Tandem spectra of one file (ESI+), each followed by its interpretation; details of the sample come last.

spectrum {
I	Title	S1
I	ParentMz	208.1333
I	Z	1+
99.0441 21; 101.0597 20; 102.0550 46 [C4H8NO2+]; 105.0701 31; 107.0492 121 [C7H7O+]; 149.0600 1000 [C9H9O2+ (C3H9N lost)];
162.0911 20; 190.0858 29; 190.1220 31; 208.1334 876 [C12H18NO2+ precursor]
}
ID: Composition C12H18NO2+; not identified further. Estimated probability 1.00. RT = 86 s

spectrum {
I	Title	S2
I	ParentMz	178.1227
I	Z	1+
88.0217 10; 90.9476 14; 91.0544 122 [C7H7+ (C4H9NO lost)]; 97.0654 9; 116.0706 21; 119.0493 446 [C8H7O+ (C3H9N lost)];
131.9749 10; 136.0756 11; 149.0234 13; 150.0269 28; 150.0920 18; 160.0756 17;
161.0235 10; 178.1228 1000 [C11H16NO+ precursor]
}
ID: Composition C11H16NO+; not identified further. Estimated probability 1.00. RT = 67 s.
Candidates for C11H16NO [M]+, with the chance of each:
trimethyl(phenacyl)azanium, C[N+](C)(C)CC(=O)c1ccccc1 (51%)
other (49%)

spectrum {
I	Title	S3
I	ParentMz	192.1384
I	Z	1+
86.0602 35 [C4H8NO+]; 105.0700 149 [C8H9+ (C4H9NO lost)]; 119.0493 21; 133.0649 665 [C9H9O+ (C3H9N lost)]; 174.0919 16; 192.1384 1000 [C12H18NO+ precursor]
}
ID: Composition C12H18NO+; not identified further. Estimated probability 1.00. RT = 96 s.
Candidates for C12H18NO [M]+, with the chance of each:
trimethyl-[2-(4-methylphenyl)-2-oxoethyl]azanium, Cc1ccc(C(=O)C[N+](C)(C)C)cc1 (39%)
other (61%)

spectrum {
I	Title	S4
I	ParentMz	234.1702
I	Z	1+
83.0857 63 [C6H11+]; 88.0758 109 [C4H10NO+]; 106.0864 177 [C4H12NO2+]; 111.0805 21 [C7H11O+]; 129.0909 7 [C7H13O2+]; 155.0708 6;
173.0811 8; 216.1597 94 [C11H22NO3+ (H2O lost)]; 217.1071 18; 234.1702 1000 [C11H24NO4+ precursor]
}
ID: C11H24NO4+; most likely C11H23NO4 as [M+H]+. No structure assigned. Estimated probability 0.77. RT = 70 s

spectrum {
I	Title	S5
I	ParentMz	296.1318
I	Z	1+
85.0524 24; 86.0602 1000 [C4H8NO+]; 116.0706 71 [C5H10NO2+]; 130.0776 67; 134.0725 29; 135.0805 57 [C9H11O+];
165.0732 22; 167.0525 30; 176.0661 37; 181.0683 678 [C10H13OS+]; 193.0682 95 [C11H13OS+]; 211.0793 132 [C11H15O2S+ (C4H7NO lost)];
261.1142 30; 263.0977 149 [C14H17NO2S+•]; 278.1207 145 [C15H20NO2S+ (H2O lost)]; 279.1239 30; 279.1568 24; 281.1080 42;
296.1311 350 [C15H22NO3S+ precursor]
}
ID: C15H22NO3S+; most likely C15H21NO3S as [M+H]+. No structure assigned. Estimated probability 0.83. RT = 75 s

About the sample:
Source given for the study: Ocean Environmental Samples
Acquired on: Q Exactive
Study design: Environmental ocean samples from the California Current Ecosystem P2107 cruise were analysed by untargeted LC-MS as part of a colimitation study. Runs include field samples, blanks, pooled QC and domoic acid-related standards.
Method: Q Exactive
Dataset: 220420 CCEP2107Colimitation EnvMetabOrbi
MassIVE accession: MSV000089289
